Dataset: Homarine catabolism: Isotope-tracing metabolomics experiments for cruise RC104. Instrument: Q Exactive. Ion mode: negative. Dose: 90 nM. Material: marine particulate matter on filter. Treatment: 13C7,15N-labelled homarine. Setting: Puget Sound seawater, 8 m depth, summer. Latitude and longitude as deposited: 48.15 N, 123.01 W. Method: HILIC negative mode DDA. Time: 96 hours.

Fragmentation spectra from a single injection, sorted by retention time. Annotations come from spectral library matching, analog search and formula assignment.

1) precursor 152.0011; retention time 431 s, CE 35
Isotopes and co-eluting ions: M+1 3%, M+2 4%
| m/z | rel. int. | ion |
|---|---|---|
| 152.0013 | 100 | C3H6NO4S- precursor |
| 149.9857 | 1 |  |
| 106.9796 | 21 | C2H3O3S- loss of CH3NO |
| 88.0391 | 3 | C3H6NO2- loss of O2S |
| 80.9639 | 7 | HO3S- loss of C3H5NO |
| 79.9561 | 22 |  |
-> Likely formula C3H7NO4S ([M-H]-, ion C3H6NO4S-). Likely class: Organic sulfonic acids and derivatives. Estimated probability 1.00.
Possible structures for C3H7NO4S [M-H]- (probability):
2-formamidoethanesulfonic acid, O=CNCCS(=O)(=O)O (in silico), p=0.19
other, p=0.81

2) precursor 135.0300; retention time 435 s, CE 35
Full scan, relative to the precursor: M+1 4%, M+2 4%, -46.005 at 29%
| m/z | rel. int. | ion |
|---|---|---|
| 135.0302 | 100 | C5H3N4O- precursor |
| 92.0242 | 82 | C4H2N3- loss of HNCO |
| 65.0133 | 4 | C3HN2- loss of C2H2N2O |
-> Composition C5H3N4O-; not identified further. Likely class: Imidazopyrimidines. Estimated probability 1.00.

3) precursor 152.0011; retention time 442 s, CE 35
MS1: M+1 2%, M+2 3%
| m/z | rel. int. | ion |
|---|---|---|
| 152.0013 | 100 | C3H6NO4S- precursor |
| 106.9796 | 21 | C2H3O3S- loss of CH3NO |
| 88.0392 | 3 | C3H6NO2- loss of O2S |
| 80.9639 | 7 | HO3S- loss of C3H5NO |
| 79.9561 | 20 |  |
-> Likely formula C3H7NO4S ([M-H]-, ion C3H6NO4S-). Likely class: Organic sulfonic acids and derivatives. Estimated probability 1.00.
Possible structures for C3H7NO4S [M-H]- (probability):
2-formamidoethanesulfonic acid, O=CNCCS(=O)(=O)O (in silico), p=0.19
other, p=0.81

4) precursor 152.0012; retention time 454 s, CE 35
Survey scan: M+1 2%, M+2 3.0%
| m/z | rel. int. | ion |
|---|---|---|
| 152.0013 | 100 | C3H6NO4S- precursor |
| 149.9857 | 1 |  |
| 106.9796 | 21 | C2H3O3S- loss of CH3NO |
| 88.0391 | 3 | C3H6NO2- loss of O2S |
| 80.9640 | 7 | HO3S- loss of C3H5NO |
| 79.9561 | 21 |  |
-> Likely formula C3H7NO4S ([M-H]-, ion C3H6NO4S-). Likely class: Organic sulfonic acids and derivatives. Estimated probability 1.00.
Possible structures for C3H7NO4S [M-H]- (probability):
2-formamidoethanesulfonic acid, O=CNCCS(=O)(=O)O (in silico), p=0.19
other, p=0.81

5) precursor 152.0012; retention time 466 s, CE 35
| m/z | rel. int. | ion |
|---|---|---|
| 152.0013 | 100 | C3H6NO4S- precursor |
| 106.9796 | 20 | C2H3O3S- loss of CH3NO |
| 88.0391 | 3 | C3H6NO2- loss of O2S |
| 80.9639 | 7 | HO3S- loss of C3H5NO |
| 79.9561 | 21 |  |
-> Likely formula C3H7NO4S ([M-H]-, ion C3H6NO4S-). Likely class: Organic sulfonic acids and derivatives. Estimated probability 1.00.
Possible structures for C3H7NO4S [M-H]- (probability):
2-formamidoethanesulfonic acid, O=CNCCS(=O)(=O)O (in silico), p=0.19
other, p=0.81

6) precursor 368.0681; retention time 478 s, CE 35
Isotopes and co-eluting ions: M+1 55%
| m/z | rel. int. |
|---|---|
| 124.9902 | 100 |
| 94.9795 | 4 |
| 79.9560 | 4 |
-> Unknown.

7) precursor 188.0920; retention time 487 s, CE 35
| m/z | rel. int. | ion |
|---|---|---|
| 188.0917 | 12 | C8H14NO4- precursor |
| 169.8382 | 3 |  |
| 161.0825 | 3 |  |
| 146.0712 | 4 |  |
| 145.0608 | 14 |  |
| 127.0752 | 4 | C7H11O2- loss of CH3NO2 |
| 114.0548 | 8 | C5H8NO2- loss of C3H6O2 |
| 102.0547 | 100 | C4H8NO2- loss of C4H6O2 |
| 101.0705 | 5 |  |
| 88.0390 | 10 | C3H6NO2- |
| 73.0282 | 18 | C3H5O2- |
| 65.0131 | 4 |  |
| 56.9945 | 8 |  |
-> Likely formula C8H15NO4 ([M-H]-, ion C8H14NO4-). Likely class: Carboxylic acids and derivatives. Estimated probability 0.96.
Possible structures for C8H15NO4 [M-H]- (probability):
3-(2-carboxypropylamino)-2-methylpropanoic acid, CC(CNCC(C)C(=O)O)C(=O)O, p=0.40
methyl 3-[(3-methoxy-3-oxopropyl)amino]propanoate, COC(=O)CCNCCC(=O)OC, p=0.05
other, p=0.55

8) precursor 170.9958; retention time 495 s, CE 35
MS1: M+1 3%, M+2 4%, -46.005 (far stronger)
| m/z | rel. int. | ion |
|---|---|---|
| 170.9960 | 100 | C3H7O6S- precursor |
| 96.9588 | 71 | HO4S- loss of C3H6O2 |
-> Composition C3H7O6S-; not identified further. Likely class: Organic sulfuric acids and derivatives. Estimated probability 1.00.

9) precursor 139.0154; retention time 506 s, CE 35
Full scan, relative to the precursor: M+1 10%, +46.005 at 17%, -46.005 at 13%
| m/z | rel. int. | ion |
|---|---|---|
| 139.0156 | 54 | C3H8O4P- precursor |
| 109.0048 | 100 | C2H6O3P- loss of CH2O |
| 106.9890 | 8 | C2H4O3P- loss of CH4O |
| 80.9156 | 3 |  |
| 78.9578 | 6 | O3P- loss of C3H8O |
| 76.9785 | 51 |  |
-> Composition C3H8O4P-; not identified further. Estimated probability 0.90.

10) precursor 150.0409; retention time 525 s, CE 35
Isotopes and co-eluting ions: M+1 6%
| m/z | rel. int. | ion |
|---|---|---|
| 150.0411 | 51 | C5H4N5O- precursor |
| 133.0145 | 100 |  |
| 126.0298 | 15 |  |
| 108.0192 | 5 | C4H2N3O- loss of CH2N2 |
| 107.0351 | 6 | C4H3N4- loss of HNCO |
| 66.0085 | 3 |  |
-> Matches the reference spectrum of guanine. Formula C5H5N5O, ion [M-H]-, structure N=c1nc(O)c2nc[nH]c2[nH]1. (Organoheterocyclic compounds / Imidazopyrimidines)

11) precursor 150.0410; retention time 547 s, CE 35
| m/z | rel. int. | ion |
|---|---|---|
| 150.0411 | 54 | C5H4N5O- precursor |
| 133.0145 | 100 |  |
| 126.0297 | 19 |  |
| 109.0395 | 4 |  |
| 108.0555 | 3 |  |
| 108.0191 | 31 | C4H2N3O- loss of CH2N2 |
| 107.0350 | 6 | C4H3N4- loss of HNCO |
| 67.0288 | 4 |  |
| 66.0085 | 3 |  |
-> [M-H]- of guanine (C5H5N5O); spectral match. N=c1nc(O)c2nc[nH]c2[nH]1. Belongs to Organoheterocyclic compounds > Imidazopyrimidines.

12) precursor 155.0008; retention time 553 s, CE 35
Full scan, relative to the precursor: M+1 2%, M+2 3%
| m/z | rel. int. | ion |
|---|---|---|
| 155.0009 | 100 | C3H7O5S- precursor |
| 136.9903 | 4 | C3H5O4S- loss of H2O |
| 94.9796 | 40 | CH3O3S- loss of C2H4O2 |
| 92.0493 | 1 |  |
| 79.9561 | 10 |  |
-> Composition C3H7O5S-; not identified further. Likely class: Organic sulfonic acids and derivatives. Estimated probability 1.00.

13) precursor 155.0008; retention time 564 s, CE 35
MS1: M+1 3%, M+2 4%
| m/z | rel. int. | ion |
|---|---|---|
| 155.0010 | 100 | C3H7O5S- precursor |
| 136.9903 | 4 | C3H5O4S- loss of H2O |
| 94.9796 | 39 | CH3O3S- loss of C2H4O2 |
| 92.0493 | 1 |  |
| 79.9561 | 11 |  |
-> Composition C3H7O5S-; not identified further. Likely class: Organic sulfonic acids and derivatives. Estimated probability 1.00.

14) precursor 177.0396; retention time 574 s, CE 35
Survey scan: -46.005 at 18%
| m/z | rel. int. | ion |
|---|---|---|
| 177.0396 | 3 | C6H9O6- precursor |
| 129.0181 | 10 | C5H5O4- loss of CH4O2 |
| 94.9795 | 10 |  |
| 87.0075 | 100 | C3H3O3- loss of C3H6O3 |
| 80.9155 | 12 |  |
| 78.9176 | 19 |  |
-> [M-H]- of C6H10O6. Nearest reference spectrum 2-keto-3-deoxy-d-gluconic acid, O=C(O)C(=O)CC(O)C(O)CO; the fit is partial, so an isomer is as likely. (Keto acids and derivatives)

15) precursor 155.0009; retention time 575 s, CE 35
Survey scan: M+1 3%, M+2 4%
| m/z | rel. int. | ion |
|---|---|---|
| 155.0010 | 100 | C3H7O5S- precursor |
| 136.9903 | 5 | C3H5O4S- loss of H2O |
| 94.9796 | 39 | CH3O3S- loss of C2H4O2 |
| 79.9561 | 10 |  |
-> Composition C3H7O5S-; not identified further. Likely class: Organic sulfonic acids and derivatives. Estimated probability 1.00.

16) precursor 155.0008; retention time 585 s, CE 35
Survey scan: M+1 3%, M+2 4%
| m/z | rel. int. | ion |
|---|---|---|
| 155.0010 | 100 | C3H7O5S- precursor |
| 136.9903 | 5 | C3H5O4S- loss of H2O |
| 94.9796 | 39 | CH3O3S- loss of C2H4O2 |
| 79.9561 | 11 |  |
-> Composition C3H7O5S-; not identified further. Likely class: Organic sulfonic acids and derivatives. Estimated probability 1.00.

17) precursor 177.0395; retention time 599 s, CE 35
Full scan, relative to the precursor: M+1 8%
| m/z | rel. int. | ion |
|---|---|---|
| 177.0394 | 4 | C6H9O6- precursor |
| 129.0182 | 10 | C5H5O4- loss of CH4O2 |
| 87.0075 | 100 | C3H3O3- loss of C3H6O3 |
| 80.9156 | 19 |  |
| 78.9176 | 5 |  |
| 59.0126 | 3 | C2H3O2- |
-> Tentative: 2-keto-3-deoxy-d-gluconic acid (C6H10O6, [M-H]-), O=C(O)C(=O)CC(O)C(O)CO, or a close isomer. Class: Keto acids and derivatives.

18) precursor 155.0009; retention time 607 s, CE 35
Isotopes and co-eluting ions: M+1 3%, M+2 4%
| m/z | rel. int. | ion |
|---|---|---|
| 155.0010 | 100 | C3H7O5S- precursor |
| 136.9903 | 4 | C3H5O4S- loss of H2O |
| 94.9796 | 39 | CH3O3S- loss of C2H4O2 |
| 79.9561 | 12 |  |
| 61.9871 | 1 |  |
-> Composition C3H7O5S-; not identified further. Likely class: Organic sulfonic acids and derivatives. Estimated probability 1.00.

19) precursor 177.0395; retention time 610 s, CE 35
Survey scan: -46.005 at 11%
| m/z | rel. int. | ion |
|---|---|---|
| 177.0397 | 4 | C6H9O6- precursor |
| 129.0182 | 11 | C5H5O4- loss of CH4O2 |
| 87.0075 | 100 | C3H3O3- loss of C3H6O3 |
| 80.9156 | 9 |  |
| 59.0126 | 3 | C2H3O2- acetate or sugar cross-ring ion |
-> Neutral formula C6H10O6 ([M-H]-); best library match 2-keto-3-deoxy-d-gluconic acid, SMILES O=C(O)C(=O)CC(O)C(O)CO. Compound class: Keto acids and derivatives.

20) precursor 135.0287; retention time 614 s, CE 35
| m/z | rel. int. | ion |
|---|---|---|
| 135.0288 | 38 | C4H7O5- precursor |
| 117.0182 | 3 |  |
| 99.9244 | 3 |  |
| 89.0231 | 10 | C3H5O3- loss of CH2O2 |
| 75.0075 | 100 | C2H3O3- loss of C2H4O2 |
| 72.9918 | 9 | C2HO3- loss of C2H6O2 |
| 71.0126 | 4 | C3H3O2- loss of CH2O2 + H2O |
| 59.0126 | 8 | C2H3O2- loss of C2H4O3 |
-> Composition C4H7O5-; not identified further. Likely class: Organooxygen compounds. Estimated probability 0.99.

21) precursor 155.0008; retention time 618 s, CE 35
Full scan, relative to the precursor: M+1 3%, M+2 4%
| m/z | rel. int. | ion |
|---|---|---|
| 155.0010 | 100 | C3H7O5S- precursor |
| 136.9904 | 5 | C3H5O4S- loss of H2O |
| 94.9796 | 40 | CH3O3S- loss of C2H4O2 |
| 79.9561 | 11 |  |
| 61.9872 | 2 |  |
-> Composition C3H7O5S-; not identified further. Likely class: Organic sulfonic acids and derivatives. Estimated probability 1.00.

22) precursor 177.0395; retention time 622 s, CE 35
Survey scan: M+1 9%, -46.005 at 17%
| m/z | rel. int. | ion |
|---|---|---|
| 177.0398 | 4 | C6H9O6- precursor |
| 129.0182 | 11 | C5H5O4- loss of CH4O2 |
| 87.0075 | 100 | C3H3O3- loss of C3H6O3 |
| 85.0283 | 3 | C4H5O2- loss of C2H4O4 |
-> Putatively 2-keto-3-deoxy-d-gluconic acid (C6H10O6, [M-H]-): O=C(O)C(=O)CC(O)C(O)CO. Compound class: Keto acids and derivatives.

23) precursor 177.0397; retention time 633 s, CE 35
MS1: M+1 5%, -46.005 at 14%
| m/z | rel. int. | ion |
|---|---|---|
| 177.0398 | 4 | C6H9O6- precursor |
| 129.0182 | 10 | C5H5O4- loss of CH4O2 |
| 87.0075 | 100 | C3H3O3- loss of C3H6O3 |
| 59.0126 | 3 | C2H3O2- acetate or sugar cross-ring ion |
-> Level 2: 2-keto-3-deoxy-d-gluconic acid | C6H10O6 | [M-H]- | O=C(O)C(=O)CC(O)C(O)CO. (Organic acids and derivatives > Keto acids and derivatives)

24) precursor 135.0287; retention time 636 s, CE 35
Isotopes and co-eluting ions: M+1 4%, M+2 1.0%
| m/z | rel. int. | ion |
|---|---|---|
| 135.0288 | 39 | C4H7O5- precursor |
| 117.0182 | 3 | C4H5O4- loss of H2O |
| 89.0231 | 9 | C3H5O3- loss of CH2O2 |
| 75.0075 | 100 | C2H3O3- loss of C2H4O2 |
| 72.9919 | 11 | C2HO3- loss of C2H6O2 |
| 71.0125 | 4 | C3H3O2- loss of CH2O2 + H2O |
| 59.0126 | 9 | C2H3O2- acetate or sugar cross-ring ion |
-> Level 2: Threonic acid | C4H8O5 | [M-H]- | O=C(O)C(O)C(O)CO. Class: Organooxygen compounds.

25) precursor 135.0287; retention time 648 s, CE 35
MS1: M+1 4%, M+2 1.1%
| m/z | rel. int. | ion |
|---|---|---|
| 135.0288 | 34 | C4H7O5- precursor |
| 89.0232 | 9 | C3H5O3- loss of CH2O2 |
| 75.0075 | 100 | C2H3O3- loss of C2H4O2 |
| 72.9919 | 12 | C2HO3- loss of C2H6O2 |
| 71.0126 | 4 | C3H3O2- loss of CH2O2 + H2O |
| 59.0126 | 9 | C2H3O2- acetate or sugar cross-ring ion |
-> Level 2: Threonic acid | C4H8O5 | [M-H]- | O=C(O)C(O)C(O)CO. (Organooxygen compounds)
